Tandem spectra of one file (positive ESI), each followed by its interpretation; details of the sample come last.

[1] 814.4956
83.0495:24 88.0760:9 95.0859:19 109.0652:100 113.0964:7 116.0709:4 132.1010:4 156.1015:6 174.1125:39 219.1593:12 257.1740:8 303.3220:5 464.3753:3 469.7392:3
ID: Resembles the [M+H]+ spectrum of Turimycin H-5 (COC1C(O)CC(=O)OC(C)CC=CC=CC(O)C(C)CC(CC=O)C1OC1OC(C)C(OC2CC(C)(O)C(OC(=O)CC(C)C)C(C)O2)C(N(C)C)C1O, m/z 786.4634); the precursor differs by +C2H4. Likely C42H71NO14, observed as [M+H]+. The link is tentative. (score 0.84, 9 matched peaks). Observed at 547 s.
Annotated peaks: 174.1125 C8H16NO3+; 156.1015 C8H14NO2+; 116.0709 C5H10NO2+; 113.0964 C7H13O+; 109.0652 C7H9O+; 88.0760 C4H10NO+; 83.0495 C5H7O+

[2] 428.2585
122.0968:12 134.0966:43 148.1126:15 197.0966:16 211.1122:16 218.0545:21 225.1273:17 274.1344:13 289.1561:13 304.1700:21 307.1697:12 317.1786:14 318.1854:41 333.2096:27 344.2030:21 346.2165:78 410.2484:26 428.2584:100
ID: Composition C29H34NO2+; not identified further. Likely class: Steroids and steroid derivatives. Estimated probability 0.92. Observed at 508 s.
Annotated peaks: 428.2584 precursor; 410.2484 C29H32NO+ loss of H2O; 346.2165 C24H28NO+ loss of C5H6O; 333.2096 C23H27NO+•; 318.1854 C22H24NO+; 317.1786 C22H23NO+•; 307.1697 C21H23O2+; 304.1700 C21H22NO+; 225.1273 C16H17O+; 211.1122 C15H15O+; 197.0966 C14H13O+; 148.1126 C10H14N+; 134.0966 C9H12N+; 122.0968 C8H12N+

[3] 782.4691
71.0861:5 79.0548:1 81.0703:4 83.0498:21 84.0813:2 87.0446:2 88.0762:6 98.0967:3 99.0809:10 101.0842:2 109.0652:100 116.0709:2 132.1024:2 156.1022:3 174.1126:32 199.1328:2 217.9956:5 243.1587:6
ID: Composition C41H68NO13+; not identified further. Estimated probability 0.99. Observed at 532 s.
Annotated peaks: 243.1587 C13H23O4+; 174.1126 C8H16NO3+; 109.0652 C7H9O+; 99.0809 C6H11O+; 88.0762 C4H10NO+; 83.0498 C5H7O+; 71.0861 C5H11+

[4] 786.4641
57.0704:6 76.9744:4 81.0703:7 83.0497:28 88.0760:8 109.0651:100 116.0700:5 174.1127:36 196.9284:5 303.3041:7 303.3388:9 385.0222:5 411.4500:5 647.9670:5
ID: [M+H]+ of C40H67NO14. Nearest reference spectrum Turimycin H-5, COC1C(O)CC(=O)OC(C)CC=CC=CC(O)C(C)CC(CC=O)C1OC1OC(C)C(OC2CC(C)(O)C(OC(=O)CC(C)C)C(C)O2)C(N(C)C)C1O; the fit is partial, so an isomer is as likely. Belongs to Organooxygen compounds. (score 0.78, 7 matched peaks). Observed at 531 s.
Annotated peaks: 174.1127 C8H16NO3+; 116.0700 C5H10NO2+; 109.0651 C7H9O+; 88.0760 C4H10NO+; 83.0497 C5H7O+; 81.0703 C6H9+; 57.0704 C4H9+

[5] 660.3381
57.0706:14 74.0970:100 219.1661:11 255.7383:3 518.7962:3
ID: Unassigned. Observed at 535 s.

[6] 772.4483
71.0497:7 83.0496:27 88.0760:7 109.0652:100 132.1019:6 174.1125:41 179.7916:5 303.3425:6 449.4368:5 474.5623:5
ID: Ion C39H66NO14+, likely [M+H]+ of C39H65NO14; structure open. Likely class: Organooxygen compounds. Estimated probability 0.96. Observed at 511 s.
Ranked candidates for C39H65NO14 [M+H]+: Leucomycin A5, CCCC(=O)OC1C(C)OC(OC2C(C)OC(OC3C(CC=O)CC(C)C(O)C=CC=CCC(C)OC(=O)CC(O)C3OC)C(O)C2N(C)C)CC1(C)O: 0.45; COC1C(O)CC(=O)OC(C)CC=CC=CC(O)C(C)CC(CC=O)C1OC1OC(C)C(OC2CC(C)(O)C(OC(=O)C(C)C)C(C)O2)C(N(C)C)C1O (in silico): 0.04; none of these: 0.51
Annotated peaks: 449.4368 C30H57O2+; 174.1125 C8H16NO3+; 132.1019 C6H14NO2+; 109.0652 C7H9O+; 88.0760 C4H10NO+; 83.0496 C5H7O+; 71.0497 C4H7O+

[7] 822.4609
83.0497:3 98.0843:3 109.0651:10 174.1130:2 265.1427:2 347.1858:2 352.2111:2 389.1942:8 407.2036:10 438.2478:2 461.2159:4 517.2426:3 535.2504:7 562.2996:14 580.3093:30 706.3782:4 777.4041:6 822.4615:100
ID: Ion C41H69NNaO14+, likely [M+Na]+ of C41H69NO14; structure open. Estimated probability 0.99. Observed at 530 s.
Ranked candidates for C41H69NO14 [M+Na]+: Leucomycin A13, CCCCCC(=O)OC1C(C)OC(OC2C(C)OC(OC3C(CC=O)CC(C)C(O)C=CC=CCC(C)OC(=O)CC(O)C3OC)C(O)C2N(C)C)CC1(C)O: 0.43; COC1C(O)CC(=O)OC(C)CC=CC=CC(O)C(C)CC(CC=O)C1OC1OC(C)C(OC2CC(C)(O)C(OC(=O)CCC(C)C)C(C)O2)C(N(C)C)C1O: 0.07; CCCCCC(=O)OC1(C)CC(OC2C(C)OC(OC3C(CC=O)CC(C)C(O)C=CC=CCC(C)OC(=O)CC(O)C3OC)C(O)C2N(C)C)OC(C)C1O: 0.05; none of these: 0.45
Annotated peaks: 822.4615 precursor; 777.4041 C39H62NaO14+ loss of C2H7N; 706.3782 C35H57NNaO12+; 580.3093 C28H47NNaO10+; 562.2996 C28H45NNaO9+; 535.2504 C26H40NaO10+; 517.2426 C26H38NaO9+; 461.2159 C23H34NaO8+; 438.2478 C21H37NNaO7+; 407.2036 C20H32NaO7+; 389.1942 C20H30NaO6+; 347.1858 C20H27O5+; 174.1130 C8H16NO3+; 109.0651 C7H9O+; 83.0497 C5H7O+

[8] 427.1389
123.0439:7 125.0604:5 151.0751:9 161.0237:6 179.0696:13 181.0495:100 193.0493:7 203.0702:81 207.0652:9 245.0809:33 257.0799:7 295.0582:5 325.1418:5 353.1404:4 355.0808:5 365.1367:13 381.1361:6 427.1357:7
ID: Ion C23H23O8+, likely [M+H]+ of C23H22O8; structure open. Estimated probability 0.99. Observed at 543 s.
Ranked candidates for C23H22O8 [M+H]+: COc1cc2c(cc1OC)C1(O)C(=O)c3ccc4c(c3OC1C(O)O2)C=CC(C)(C)O4: 0.18; COc1cc2c(cc1OC)C(=O)C(Oc1c(C(=O)O)ccc3c1C=CC(C)(C)O3)CO2: 0.08; C=C(C)C1Cc2c(ccc3c2OC2C(O)Oc4cc(OC)c(OC)cc4C2(O)C3=O)O1: 0.07; none of these: 0.67
Annotated peaks: 427.1357 precursor; 355.0808 C19H15O7+ loss of C4H8O; 245.0809 C14H13O4+; 207.0652 C11H11O4+; 203.0702 C12H11O3+; 193.0493 C10H9O4+; 181.0495 C9H9O4+; 179.0696 C10H11O3+; 161.0237 C9H5O3+; 151.0751 C9H11O2+; 125.0604 C7H9O2+; 123.0439 C7H7O2+

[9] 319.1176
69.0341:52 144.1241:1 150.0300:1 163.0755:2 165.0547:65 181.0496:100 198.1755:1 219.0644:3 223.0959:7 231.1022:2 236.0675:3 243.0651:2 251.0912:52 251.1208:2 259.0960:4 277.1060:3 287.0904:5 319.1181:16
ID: Dechlorogriseofulvin, C17H18O6, [M+H]+, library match (level 2). SMILES COC1=CC(=O)CC(C)C12Oc1cc(OC)cc(OC)c1C2=O. (Organoheterocyclic compounds / Benzofurans). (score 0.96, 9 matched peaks). Observed at 526 s.
Annotated peaks: 319.1181 precursor; 259.0960 C15H15O4+ loss of C2H4O2; 251.0912 C13H15O5+ loss of C4H4O; 223.0959 C12H15O4+ loss of C5H4O2; 181.0496 C9H9O4+; 165.0547 C9H9O3+; 69.0341 C4H5O+

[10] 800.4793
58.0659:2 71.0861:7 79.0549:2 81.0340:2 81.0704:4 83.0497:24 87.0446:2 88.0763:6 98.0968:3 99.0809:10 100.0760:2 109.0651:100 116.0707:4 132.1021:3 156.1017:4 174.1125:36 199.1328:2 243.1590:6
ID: Level 3: related to the [M+H]+ ion of Turimycin H-5, COC1C(O)CC(=O)OC(C)CC=CC=CC(O)C(C)CC(CC=O)C1OC1OC(C)C(OC2CC(C)(O)C(OC(=O)CC(C)C)C(C)O2)C(N(C)C)C1O, with +CH2 (+14.0157 Da). Ion C41H70NO14+, neutral C41H69NO14. Likely change: one more CH2 (methylated form or homolog). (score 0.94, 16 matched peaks). Observed at 540 s.
Annotated peaks: 243.1590 C13H23O4+; 199.1328 C11H19O3+; 174.1125 C8H16NO3+; 156.1017 C8H14NO2+; 132.1021 C6H14NO2+; 116.0707 C5H10NO2+; 109.0651 C7H9O+; 100.0760 C5H10NO+; 99.0809 C6H11O+; 98.0968 C6H12N+; 88.0763 C4H10NO+; 87.0446 C4H7O2+; 83.0497 C5H7O+; 81.0704 C6H9+; 81.0340 C5H5O+; 79.0549 C6H7+; 71.0861 C5H11+; 58.0659 C3H8N+

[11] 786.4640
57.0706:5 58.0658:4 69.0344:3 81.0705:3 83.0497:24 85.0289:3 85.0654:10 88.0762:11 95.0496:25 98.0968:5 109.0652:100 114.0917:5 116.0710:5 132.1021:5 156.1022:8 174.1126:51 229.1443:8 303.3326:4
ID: Neutral formula C40H67NO14 ([M+H]+); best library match Turimycin H-5, SMILES COC1C(O)CC(=O)OC(C)CC=CC=CC(O)C(C)CC(CC=O)C1OC1OC(C)C(OC2CC(C)(O)C(OC(=O)CC(C)C)C(C)O2)C(N(C)C)C1O. Belongs to Organic oxygen compounds / Organooxygen compounds. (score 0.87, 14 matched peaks). Observed at 512 s.
Annotated peaks: 229.1443 C12H21O4+ from *C1CC(C)(O)C(OC(=O)CC(C)C)C(C)O1; 174.1126 C8H16NO3+; 156.1022 C8H14NO2+; 132.1021 C6H14NO2+; 116.0710 C5H10NO2+; 114.0917 C6H12NO+; 109.0652 C7H9O+; 98.0968 C6H12N+; 88.0762 C4H10NO+; 85.0654 C5H9O+ from *C(=O)CC(C)C; 83.0497 C5H7O+; 81.0705 C6H9+; 58.0658 C3H8N+; 57.0706 C4H9+ from *CC(C)C

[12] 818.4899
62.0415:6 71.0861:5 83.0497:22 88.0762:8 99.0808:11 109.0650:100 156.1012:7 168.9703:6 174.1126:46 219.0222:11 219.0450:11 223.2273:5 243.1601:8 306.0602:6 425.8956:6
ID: Composition C41H72NO15+; not identified further. Estimated probability 0.99. Observed at 539 s.
Annotated peaks: 243.1601 C13H23O4+; 174.1126 C8H16NO3+; 156.1012 C8H14NO2+; 109.0650 C7H9O+; 99.0808 C6H11O+; 88.0762 C4H10NO+; 83.0497 C5H7O+; 71.0861 C5H11+

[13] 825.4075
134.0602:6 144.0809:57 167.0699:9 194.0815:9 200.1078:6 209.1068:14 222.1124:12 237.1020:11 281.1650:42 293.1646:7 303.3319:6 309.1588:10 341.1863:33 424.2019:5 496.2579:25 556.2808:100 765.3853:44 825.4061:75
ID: Level 3: C46H56N4O10 | [M+H]+ | CCC(=O)CC1CN(C=O)CCc2c([nH]c3ccccc23)C(C(=O)OC)(c2cc3c(cc2OC)N(C)C2C(O)(C(=O)OC)C(OC(C)=O)C4(CC)C=CCN5CCC32C54)C1 or isomer. (Alkaloids and derivatives > Plumeran-type alkaloids). Observed at 515 s.
Annotated peaks: 825.4061 precursor; 765.3853 C44H53N4O8+ loss of C2H4O2; 556.2808 C33H38N3O5+; 496.2579 C28H36N2O6+•; 424.2019 C27H26N3O2+; 341.1863 C20H25N2O3+; 293.1646 C19H21N2O+; 281.1650 C18H21N2O+; 237.1020 C15H13N2O+; 222.1124 C12H16NO3+; 209.1068 C14H13N2+; 200.1078 C13H14NO+; 194.0815 C10H12NO3+; 167.0699 C9H11O3+; 144.0809 C10H10N+; 134.0602 C8H8NO+

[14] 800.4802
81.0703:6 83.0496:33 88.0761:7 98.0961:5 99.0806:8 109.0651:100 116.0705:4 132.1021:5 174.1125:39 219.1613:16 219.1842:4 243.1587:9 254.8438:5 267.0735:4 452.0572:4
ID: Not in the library, but it fragments like Turimycin H-5 (COC1C(O)CC(=O)OC(C)CC=CC=CC(O)C(C)CC(CC=O)C1OC1OC(C)C(OC2CC(C)(O)C(OC(=O)CC(C)C)C(C)O2)C(N(C)C)C1O) offset by +14.0157 = +CH2. Likely C41H69NO14, observed as [M+H]+. Probably one more CH2 (methylated form or homolog); the site is not known. Treat the relationship as a lead only. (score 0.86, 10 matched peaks). Observed at 507 s.
Annotated peaks: 243.1587 C13H23O4+; 174.1125 C8H16NO3+; 132.1021 C6H14NO2+; 116.0705 C5H10NO2+; 109.0651 C7H9O+; 99.0806 C6H11O+; 98.0961 C6H12N+; 88.0761 C4H10NO+; 83.0496 C5H7O+; 81.0703 C6H9+

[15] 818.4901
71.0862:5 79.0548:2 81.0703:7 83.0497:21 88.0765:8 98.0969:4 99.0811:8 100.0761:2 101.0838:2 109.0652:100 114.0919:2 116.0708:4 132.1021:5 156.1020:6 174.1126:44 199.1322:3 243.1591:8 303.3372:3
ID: Composition C41H72NO15+; not identified further. Estimated probability 0.99. Observed at 523 s.
Annotated peaks: 243.1591 C13H23O4+; 174.1126 C8H16NO3+; 156.1020 C8H14NO2+; 132.1021 C6H14NO2+; 116.0708 C5H10NO2+; 109.0652 C7H9O+; 99.0811 C6H11O+; 88.0765 C4H10NO+; 83.0497 C5H7O+; 81.0703 C6H9+; 71.0862 C5H11+

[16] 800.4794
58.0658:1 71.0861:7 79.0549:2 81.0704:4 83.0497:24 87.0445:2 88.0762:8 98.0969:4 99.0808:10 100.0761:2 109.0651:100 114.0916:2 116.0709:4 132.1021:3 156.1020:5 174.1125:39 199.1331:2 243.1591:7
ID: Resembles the [M+H]+ spectrum of Turimycin H-5 (COC1C(O)CC(=O)OC(C)CC=CC=CC(O)C(C)CC(CC=O)C1OC1OC(C)C(OC2CC(C)(O)C(OC(=O)CC(C)C)C(C)O2)C(N(C)C)C1O, m/z 786.4634); the precursor differs by +CH2. That gives C41H69NO14 ([M+H]+). Reads as one more CH2 (methylated form or homolog). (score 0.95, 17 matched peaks). Observed at 534 s.
Annotated peaks: 243.1591 C13H23O4+; 199.1331 C11H19O3+; 174.1125 C8H16NO3+; 156.1020 C8H14NO2+; 132.1021 C6H14NO2+; 116.0709 C5H10NO2+; 114.0916 C6H12NO+; 109.0651 C7H9O+; 100.0761 C5H10NO+; 99.0808 C6H11O+; 98.0969 C6H12N+; 88.0762 C4H10NO+; 87.0445 C4H7O2+; 83.0497 C5H7O+; 81.0704 C6H9+; 79.0549 C6H7+; 71.0861 C5H11+; 58.0658 C3H8N+

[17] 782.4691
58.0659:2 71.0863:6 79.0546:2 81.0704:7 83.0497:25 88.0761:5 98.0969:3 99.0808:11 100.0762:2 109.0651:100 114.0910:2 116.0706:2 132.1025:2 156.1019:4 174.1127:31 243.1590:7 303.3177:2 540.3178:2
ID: Composition C41H68NO13+; not identified further. Estimated probability 0.99. Observed at 522 s.
Annotated peaks: 243.1590 C13H23O4+; 174.1127 C8H16NO3+; 156.1019 C8H14NO2+; 109.0651 C7H9O+; 99.0808 C6H11O+; 88.0761 C4H10NO+; 83.0497 C5H7O+; 81.0704 C6H9+; 71.0863 C5H11+

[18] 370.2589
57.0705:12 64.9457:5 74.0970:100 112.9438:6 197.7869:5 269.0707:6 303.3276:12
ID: Composition C20H36NO5+; not identified further. Estimated probability 0.98. Observed at 534 s.
Annotated peaks: 74.0970 C4H12N+; 57.0705 C4H9+

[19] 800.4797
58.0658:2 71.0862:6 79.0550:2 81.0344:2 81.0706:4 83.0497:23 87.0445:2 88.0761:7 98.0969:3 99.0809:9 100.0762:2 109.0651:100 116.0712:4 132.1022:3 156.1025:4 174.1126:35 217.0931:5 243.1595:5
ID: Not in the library, but it fragments like Turimycin H-5 (COC1C(O)CC(=O)OC(C)CC=CC=CC(O)C(C)CC(CC=O)C1OC1OC(C)C(OC2CC(C)(O)C(OC(=O)CC(C)C)C(C)O2)C(N(C)C)C1O) offset by +14.0157 = +CH2. So [M+H]+ of C41H69NO14. Likely change: one more CH2 (methylated form or homolog). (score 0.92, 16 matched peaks). Observed at 545 s.
Annotated peaks: 243.1595 C13H23O4+; 174.1126 C8H16NO3+; 156.1025 C8H14NO2+; 132.1022 C6H14NO2+; 116.0712 C5H10NO2+; 109.0651 C7H9O+; 100.0762 C5H10NO+; 99.0809 C6H11O+; 98.0969 C6H12N+; 88.0761 C4H10NO+; 87.0445 C4H7O2+; 83.0497 C5H7O+; 81.0706 C6H9+; 81.0344 C5H5O+; 79.0550 C6H7+; 71.0862 C5H11+; 58.0658 C3H8N+

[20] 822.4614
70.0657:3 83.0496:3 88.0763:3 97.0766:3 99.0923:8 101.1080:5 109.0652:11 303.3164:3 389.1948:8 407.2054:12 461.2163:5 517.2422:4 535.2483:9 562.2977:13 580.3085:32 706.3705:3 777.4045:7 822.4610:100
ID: Ion C41H69NNaO14+, likely [M+Na]+ of C41H69NO14; structure open. Estimated probability 0.97. Observed at 520 s.
Ranked candidates for C41H69NO14 [M+Na]+: Leucomycin A13, CCCCCC(=O)OC1C(C)OC(OC2C(C)OC(OC3C(CC=O)CC(C)C(O)C=CC=CCC(C)OC(=O)CC(O)C3OC)C(O)C2N(C)C)CC1(C)O: 0.43; COC1C(O)CC(=O)OC(C)CC=CC=CC(O)C(C)CC(CC=O)C1OC1OC(C)C(OC2CC(C)(O)C(OC(=O)CCC(C)C)C(C)O2)C(N(C)C)C1O: 0.07; CCCCCC(=O)OC1(C)CC(OC2C(C)OC(OC3C(CC=O)CC(C)C(O)C=CC=CCC(C)OC(=O)CC(O)C3OC)C(O)C2N(C)C)OC(C)C1O: 0.05; none of these: 0.45
Annotated peaks: 822.4610 precursor; 777.4045 C39H62NaO14+ loss of C2H7N; 580.3085 C28H47NNaO10+; 562.2977 C28H45NNaO9+; 517.2422 C26H38NaO9+; 407.2054 C20H32NaO7+; 389.1948 C20H30NaO6+; 109.0652 C7H9O+; 88.0763 C4H10NO+; 83.0496 C5H7O+; 70.0657 C4H8N+

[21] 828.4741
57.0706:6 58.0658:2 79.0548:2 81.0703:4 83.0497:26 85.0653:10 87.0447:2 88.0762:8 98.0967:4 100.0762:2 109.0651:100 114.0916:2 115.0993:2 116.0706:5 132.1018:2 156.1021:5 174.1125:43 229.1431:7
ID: C42H69NO15, seen as [M+H]+. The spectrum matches josamycin, COC1C(OC(C)=O)CC(=O)OC(C)CC=CC=CC(O)C(C)CC(CC=O)C1OC1OC(C)C(OC2CC(C)(O)C(OC(=O)CC(C)C)C(C)O2)C(N(C)C)C1O (MSI level 2). Class: Organooxygen compounds. Observed at 512 s.
Annotated peaks: 229.1431 C12H21O4+ from *C1CC(C)(O)C(OC(=O)CC(C)C)C(C)O1; 174.1125 C8H16NO3+; 156.1021 C8H14NO2+; 132.1018 C6H14NO2+; 116.0706 C5H10NO2+; 114.0916 C6H12NO+; 109.0651 C7H9O+; 100.0762 C5H10NO+; 98.0967 C6H12N+; 88.0762 C4H10NO+; 85.0653 C5H9O+ from *C(=O)CC(C)C; 83.0497 C5H7O+; 81.0703 C6H9+; 79.0548 C6H7+; 58.0658 C3H8N+; 57.0706 C4H9+ from *CC(C)C

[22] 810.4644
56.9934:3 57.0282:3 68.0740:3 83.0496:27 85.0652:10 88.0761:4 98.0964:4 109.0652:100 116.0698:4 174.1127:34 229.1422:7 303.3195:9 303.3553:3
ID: Composition C42H68NO14+; not identified further. Estimated probability 1.00. Observed at 509 s.
Annotated peaks: 174.1127 C8H16NO3+; 116.0698 C5H10NO2+; 109.0652 C7H9O+; 98.0964 C6H12N+; 85.0652 C5H9O+; 83.0496 C5H7O+

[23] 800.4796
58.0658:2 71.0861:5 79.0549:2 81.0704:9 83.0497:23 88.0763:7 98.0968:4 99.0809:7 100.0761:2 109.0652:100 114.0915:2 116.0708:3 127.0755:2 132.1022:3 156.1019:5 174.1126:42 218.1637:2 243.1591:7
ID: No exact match. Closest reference: Turimycin H-5, COC1C(O)CC(=O)OC(C)CC=CC=CC(O)C(C)CC(CC=O)C1OC1OC(C)C(OC2CC(C)(O)C(OC(=O)CC(C)C)C(C)O2)C(N(C)C)C1O ([M+H]+ 786.4634), shifted by +14.0157 (+CH2). Likely C41H69NO14, observed as [M+H]+. Most simply one more CH2 (methylated form or homolog), position undetermined. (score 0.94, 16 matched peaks). Observed at 513 s.
Annotated peaks: 243.1591 C13H23O4+; 174.1126 C8H16NO3+; 156.1019 C8H14NO2+; 132.1022 C6H14NO2+; 127.0755 C7H11O2+; 116.0708 C5H10NO2+; 114.0915 C6H12NO+; 109.0652 C7H9O+; 100.0761 C5H10NO+; 99.0809 C6H11O+; 98.0968 C6H12N+; 88.0763 C4H10NO+; 83.0497 C5H7O+; 81.0704 C6H9+; 79.0549 C6H7+; 71.0861 C5H11+; 58.0658 C3H8N+

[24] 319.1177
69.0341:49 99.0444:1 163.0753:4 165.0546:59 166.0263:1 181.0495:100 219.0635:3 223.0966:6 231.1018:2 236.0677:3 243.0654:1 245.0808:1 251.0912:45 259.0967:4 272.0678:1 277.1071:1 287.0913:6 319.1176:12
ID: Putatively Dechlorogriseofulvin (C17H18O6, [M+H]+): COC1=CC(=O)CC(C)C12Oc1cc(OC)cc(OC)c1C2=O. Compound class: Organoheterocyclic compounds / Benzofurans. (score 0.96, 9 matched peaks). Observed at 516 s.
Annotated peaks: 319.1176 precursor; 287.0913 C16H15O5+ loss of CH4O; 277.1071 C15H17O5+ loss of C2H2O; 259.0967 C15H15O4+ loss of C2H4O2; 251.0912 C13H15O5+ loss of C4H4O; 223.0966 C12H15O4+ loss of C5H4O2; 181.0495 C9H9O4+; 165.0546 C9H9O3+; 69.0341 C4H5O+

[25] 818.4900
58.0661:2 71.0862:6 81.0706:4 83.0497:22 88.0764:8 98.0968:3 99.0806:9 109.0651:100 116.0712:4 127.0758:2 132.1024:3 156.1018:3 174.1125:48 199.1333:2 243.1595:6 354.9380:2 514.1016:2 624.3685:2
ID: Composition C41H72NO15+; not identified further. Likely class: Carboxylic acids and derivatives. Estimated probability 0.98. Observed at 533 s.
Annotated peaks: 243.1595 C13H23O4+; 174.1125 C8H16NO3+; 116.0712 C5H10NO2+; 109.0651 C7H9O+; 99.0806 C6H11O+; 88.0764 C4H10NO+; 83.0497 C5H7O+; 71.0862 C5H11+

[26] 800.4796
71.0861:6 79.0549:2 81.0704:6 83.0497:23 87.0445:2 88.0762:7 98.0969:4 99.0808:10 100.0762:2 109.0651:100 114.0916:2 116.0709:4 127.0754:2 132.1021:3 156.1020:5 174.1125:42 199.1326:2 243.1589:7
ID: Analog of Turimycin H-5 (COC1C(O)CC(=O)OC(C)CC=CC=CC(O)C(C)CC(CC=O)C1OC1OC(C)C(OC2CC(C)(O)C(OC(=O)CC(C)C)C(C)O2)C(N(C)C)C1O); mass difference +14.0157, +CH2. Ion C41H70NO14+, neutral C41H69NO14. Most simply one more CH2 (methylated form or homolog), position undetermined. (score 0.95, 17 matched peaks). Observed at 524 s.
Annotated peaks: 243.1589 C13H23O4+; 199.1326 C11H19O3+; 174.1125 C8H16NO3+; 156.1020 C8H14NO2+; 132.1021 C6H14NO2+; 127.0754 C7H11O2+; 116.0709 C5H10NO2+; 114.0916 C6H12NO+; 109.0651 C7H9O+; 100.0762 C5H10NO+; 99.0808 C6H11O+; 98.0969 C6H12N+; 88.0762 C4H10NO+; 87.0445 C4H7O2+; 83.0497 C5H7O+; 81.0704 C6H9+; 79.0549 C6H7+; 71.0861 C5H11+

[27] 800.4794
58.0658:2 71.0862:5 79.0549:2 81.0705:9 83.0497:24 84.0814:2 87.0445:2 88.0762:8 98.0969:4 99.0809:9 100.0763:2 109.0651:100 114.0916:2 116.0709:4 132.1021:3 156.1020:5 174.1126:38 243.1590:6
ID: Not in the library, but it fragments like Turimycin H-5 (COC1C(O)CC(=O)OC(C)CC=CC=CC(O)C(C)CC(CC=O)C1OC1OC(C)C(OC2CC(C)(O)C(OC(=O)CC(C)C)C(C)O2)C(N(C)C)C1O) offset by +14.0157 = +CH2. Ion C41H70NO14+, neutral C41H69NO14. Likely change: one more CH2 (methylated form or homolog). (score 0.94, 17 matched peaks). Observed at 518 s.
Annotated peaks: 243.1590 C13H23O4+; 174.1126 C8H16NO3+; 156.1020 C8H14NO2+; 132.1021 C6H14NO2+; 116.0709 C5H10NO2+; 114.0916 C6H12NO+; 109.0651 C7H9O+; 100.0763 C5H10NO+; 99.0809 C6H11O+; 98.0969 C6H12N+; 88.0762 C4H10NO+; 87.0445 C4H7O2+; 84.0814 C5H10N+; 83.0497 C5H7O+; 81.0705 C6H9+; 79.0549 C6H7+; 71.0862 C5H11+; 58.0658 C3H8N+

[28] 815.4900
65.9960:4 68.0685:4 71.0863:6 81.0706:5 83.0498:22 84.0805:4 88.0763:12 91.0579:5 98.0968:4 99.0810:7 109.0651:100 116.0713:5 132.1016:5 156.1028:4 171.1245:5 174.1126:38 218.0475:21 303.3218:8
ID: Composition C41H71N2O14+; not identified further. Estimated probability 0.96. Observed at 525 s.
Annotated peaks: 174.1126 C8H16NO3+; 156.1028 C8H14NO2+; 132.1016 C6H14NO2+; 116.0713 C5H10NO2+; 109.0651 C7H9O+; 99.0810 C6H11O+; 98.0968 C6H12N+; 88.0763 C4H10NO+; 84.0805 C5H10N+; 83.0498 C5H7O+; 81.0706 C6H9+; 71.0863 C5H11+

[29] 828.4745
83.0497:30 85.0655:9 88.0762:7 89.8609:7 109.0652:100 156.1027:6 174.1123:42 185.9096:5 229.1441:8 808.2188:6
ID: [M+H]+, C42H69NO15, CC(C)CC(=O)OC1C(C)OC(OC2C(C)OC(OC3C(CC=O)CC(C)C(O)C=CC=CCC(C)OC(=O)CC(OC(C)=O)C3OC)C(O)C2N(C)C)CC1(C)O, josamycin [level 2]. (Organic oxygen compounds / Organooxygen compounds). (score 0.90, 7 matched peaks). Observed at 517 s.
Annotated peaks: 229.1441 C12H21O4+ from *C1CC(C)(O)C(OC(=O)CC(C)C)C(C)O1; 174.1123 C8H16NO3+; 156.1027 C8H14NO2+; 109.0652 C7H9O+; 88.0762 C4H10NO+; 85.0655 C5H9O+ from *C(=O)CC(C)C; 83.0497 C5H7O+

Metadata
MS platform: Q Exactive HF
Preparation in this study: Mixture of known natural product standards analysed on a Q Exactive HF with DDA MS/MS or all-ion fragmentation.
Method: data dependent acquisition MS/MS (DDA), Q Exactive HF
Run type: standard
Material: mixture of known natural products
Project: DDA MS/MS and AIF of a mixture of known Natural Products.
